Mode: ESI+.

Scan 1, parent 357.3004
109.101 5 C8H13+
121.101 11 C9H13+
135.117 11 C10H15+
149.132 7 C11H17+
247.242 35 C18H31+ (loss of C3H10O4)
265.254 100 C18H33O+ (loss of C3H8O3)
266.256 18
339.290 60 C21H39O3+ (loss of H2O)
340.293 13
357.300 7 C21H41O4+ (precursor)
Annotation: [M+H]+ of C21H40O4. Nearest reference: MG 18:1; the fit is partial. Compound class: monoacylglycerol. Elutes at 9.3 min.

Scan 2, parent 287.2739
105.070 20 C8H9+ (loss of C13H26)
121.100 9 C9H13+ (loss of C12H22)
131.084 10
133.101 12 C10H13+ (loss of C11H22)
147.118 13 C11H15+ (loss of C10H20)
157.101 11
161.131 12 C12H17+ (loss of C9H18)
175.147 10 C13H19+ (loss of C8H16)
177.164 11 C13H21+ (loss of C8H14)
287.273 100 C21H35+ (precursor)
Annotation: Ion formula C21H35+; adduct and structure open. Estimated probability 0.95. Elutes at 9.4 min.

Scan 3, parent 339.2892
95.084 7 C7H11+
107.084 16 C8H11+
109.102 10 C8H13+
121.102 21
135.117 39 C10H15+
149.134 15
179.180 11 C13H23+ (loss of C8H16O3)
261.258 100 C19H33+ (loss of C2H6O3)
262.263 11
339.289 7 C21H39O3+ (precursor)
Annotation: Ion formula C21H39O3+; adduct and structure open. Estimated probability 0.99. Co-elutes with scan 1, which gives this ion as a fragment: possibly formed in the source. Elutes at 9.4 min.

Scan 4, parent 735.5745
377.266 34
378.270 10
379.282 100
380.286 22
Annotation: Ion formula C42H80NaO8+; adduct and structure open. Estimated probability 0.91. Elutes at 9.4 min.

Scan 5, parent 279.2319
111.117 19 C8H15+ (loss of C10H16O2)
133.101 27 C10H13+ (loss of C8H18O2)
147.116 33 C11H15+ (loss of C7H16O2)
161.133 34 C12H17+ (loss of C6H14O2)
165.128 22 C11H17O+ (loss of C7H14O)
175.148 23 C13H19+ (loss of C5H12O2)
179.143 22 C12H19O+ (loss of C6H12O)
193.157 20 C13H21O+ (loss of C5H10O)
245.227 89
263.236 100
Annotation: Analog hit: FA 18:2 ethyl ester | [M+H]+ | delta -30.0470 | -C2H6. Formula C18H30O2, [M+H]+. Treat the relationship as a lead only. Elutes at 9.4 min.

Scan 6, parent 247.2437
93.069 8
107.087 7
109.099 5
121.100 18 C9H13+ (loss of C9H18)
135.116 19 C10H15+ (loss of C8H16)
149.133 17 C11H17+ (loss of C7H14)
151.148 5 C11H19+ (loss of C7H12)
163.148 11 C12H19+ (loss of C6H12)
165.162 5
247.242 100 C18H31+ (precursor)
Annotation: Ion formula C18H31+; adduct and structure open. Estimated probability 1.00. Elutes at 9.5 min.

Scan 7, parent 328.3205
135.117 2 C10H15+ (loss of C10H27NO2)
149.139 3
207.125 4
249.258 3 C18H33+ (loss of C2H9NO2)
265.255 5
286.315 3
297.279 5 C19H37O2+ (loss of CH5N)
310.308 10
311.296 11 C20H39O2+ (loss of NH3)
328.321 100 C20H42NO2+ (precursor)
Annotation: Ion formula C20H42NO2+; adduct and structure open. Estimated probability 0.97. Elutes at 9.6 min.

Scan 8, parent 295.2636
113.059 40 C6H9O2+ (loss of C13H26)
121.101 15 C9H13+ (loss of C10H22O2)
135.116 24 C10H15+ (loss of C9H20O2)
149.132 23 C11H17+ (loss of C8H18O2)
163.147 13 C12H19+ (loss of C7H16O2)
181.157 12
191.178 12 C14H23+ (loss of C5H12O2)
247.242 78 C18H31+ (loss of CH4O2)
265.252 74 C18H33O+ (loss of CH2O)
295.263 100 C19H35O2+ (precursor)
Annotation: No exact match. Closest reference: FA 18:1 ([M+H]+ 283.2632), shifted by +12.0000 (+C). Formula C19H34O2, [M+H]+. The formula is firmer than the structure. Elutes at 9.7 min.

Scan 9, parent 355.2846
95.049 7 C6H7O+
113.060 20 C6H9O2+
277.253 100 C19H33O+ (loss of C2H6O3)
278.255 20
279.255 6
295.263 90 C19H35O2+ (loss of C2H4O2)
296.265 17
Annotation: Likely formula C21H38O4 ([M+H]+, ion C21H39O4+). Estimated probability 0.95. Elutes at 9.7 min.
Structure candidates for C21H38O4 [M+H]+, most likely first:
Persenone B, CCCCCCCCCCCCCC=CC(=O)CC(O)COC(C)=O (0.45)
C=CCCCCCCCC(O)C1CC(OC(C)=O)C(CCCCC)O1 (0.03)
other (0.52)

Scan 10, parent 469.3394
130.066 9 C9H8N+
132.080 10 C9H10N+
146.059 37 C9H8NO+
159.090 51
187.087 8 C11H11N2O+
188.070 100 C11H10NO2+
189.073 7
205.099 59
206.101 8
469.342 16
Annotation: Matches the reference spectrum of FA 18:1 amide of tryptophan: C29H44N2O3, ion [M+H]+. (N-acyl amide). Elutes at 9.7 min.

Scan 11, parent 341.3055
95.085 72 C7H11+
109.101 74 C8H13+
111.116 36 C8H15+
123.117 68 C9H15+
125.132 28 C9H17+
137.132 54 C10H17+
151.147 29 C11H19+ (loss of C10H22O3)
263.236 25 C18H31O+ (loss of C3H10O2)
263.273 56 C19H35+ (loss of C2H6O3)
281.284 100 C19H37O+ (loss of C2H4O2)
Annotation: Ion formula C21H41O3+; adduct and structure open. Class: Fatty Acyls. Estimated probability 0.99. Elutes at 9.9 min.

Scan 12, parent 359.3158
95.085 53 C7H11+
109.101 76 C8H13+
111.117 29 C8H15+
123.117 59 C9H15+
137.133 41 C10H17+
151.148 27 C11H19+
263.273 71 C19H35+ (loss of C2H8O4)
281.283 100 C19H37O+ (loss of C2H6O3)
323.293 59 C21H39O2+ (loss of 2 H2O)
341.304 42 C21H41O3+ (loss of H2O)
Annotation: Likely formula C21H42O4 ([M+H]+, ion C21H43O4+). Class: Fatty Acyls. Estimated probability 0.98. Elutes at 9.9 min.
Structure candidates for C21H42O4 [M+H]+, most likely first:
CCCCCCCCCCCCCCCC(O)CC(O)COC(C)=O (in silico) (0.14)
1,3-dihydroxynonadecan-2-yl acetate, CCCCCCCCCCCCCCCCC(O)C(CO)OC(C)=O (0.06)
CCCCCCCCCCCCCCCC(O)CC(CO)OC(C)=O (in silico) (0.03)
other (0.77)

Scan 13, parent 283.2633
121.100 32
135.117 54 C10H15+ (loss of C8H20O2)
149.131 44
153.128 44 C10H17O+ (loss of C8H18O)
163.147 38
167.142 29 C11H19O+ (loss of C7H16O)
177.164 28
247.243 100 C18H31+ (loss of 2 H2O)
248.245 26
265.251 79 C18H33O+ (loss of H2O)
Annotation: Ion formula C18H35O2+; adduct and structure open. Estimated probability 1.00. Elutes at 10.1 min.

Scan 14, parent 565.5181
135.116 11 C10H15+
149.131 10 C11H17+
163.147 8
247.241 21 C18H31+
265.253 100 C18H33O+
266.255 20
283.263 44 C18H35O2+
284.265 9
529.497 11 C36H65O2+ (loss of 2 H2O)
547.506 13 C36H67O3+ (loss of H2O)
Annotation: Ion formula C36H69O4+; adduct and structure open. Class: Fatty Acyls. Estimated probability 1.00. Elutes at 10.2 min.

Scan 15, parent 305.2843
119.084 8 C9H11+ (loss of C12H26O)
123.079 6 C8H11O+ (loss of C13H26)
133.102 13
135.115 7
137.096 10 C9H13O+ (loss of C12H24)
147.116 8 C11H15+ (loss of C10H22O)
161.135 6
287.272 23 C21H35+ (loss of H2O)
288.273 5
305.283 100 C21H37O+ (precursor)
Annotation: Ion formula C21H37O+; adduct and structure open. Estimated probability 0.99. Elutes at 10.2 min.

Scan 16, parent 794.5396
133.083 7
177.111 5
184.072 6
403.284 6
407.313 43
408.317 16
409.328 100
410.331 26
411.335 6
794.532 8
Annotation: Unassigned. Elutes at 10.4 min.

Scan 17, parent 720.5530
125.000 9 C2H6O4P+
165.088 12
184.073 100 C5H15NO4P+
185.077 9
335.254 10
337.271 45
365.304 10 C23H41O3+
407.319 9
409.331 8 C25H45O4+
720.549 34 C39H79NO8P+ (precursor)
Annotation: PC 31:0, C39H78NO8P, [M+H]+; phosphatidylcholine by its class-specific fragments. Elutes at 10.4 min.

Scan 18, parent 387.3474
95.085 31 C7H11+
109.100 33 C8H13+
111.117 41 C8H15+
123.117 37 C9H15+
137.132 30 C10H17+
151.147 41 C11H19+
165.163 27 C12H21+
277.289 43 C20H37+ (loss of C3H10O4)
369.337 100 C23H45O3+ (loss of H2O)
370.339 27
Annotation: Ion formula C23H47O4+; adduct and structure open. Estimated probability 1.00. Elutes at 10.6 min.

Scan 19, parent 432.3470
120.081 66 C8H10N+
121.083 14
138.099 6
150.068 5
163.073 5
165.091 100 C10H13O2+
166.088 69
167.091 10
414.332 7
432.343 10 C27H46NO3+ (precursor)
Annotation: N-Stearoyl phenylalanine, CCCCCCCCCCCCCCCCCC(=O)NC(Cc1ccccc1)C(=O)O or a close isomer (C27H45NO3, [M+H]+). Class: Carboxylic acids and derivatives. Estimated probability 0.95. Elutes at 10.7 min.
Structure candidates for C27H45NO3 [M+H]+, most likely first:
N-Stearoyl phenylalanine, CCCCCCCCCCCCCCCCCC(=O)NC(Cc1ccccc1)C(=O)O (0.95)
other (0.05)

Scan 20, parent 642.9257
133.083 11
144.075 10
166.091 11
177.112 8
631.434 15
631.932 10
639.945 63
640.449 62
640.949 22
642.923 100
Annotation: Not annotated. Elutes at 10.7 min.

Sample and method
Sample origin: Homo sapiens
MS platform: maXis
Study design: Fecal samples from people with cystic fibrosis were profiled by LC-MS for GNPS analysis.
Clinical group: cystic fibrosis
Material: feces
Title: CF Fecal study
Keywords: cystic fibrosis, fecal
MassIVE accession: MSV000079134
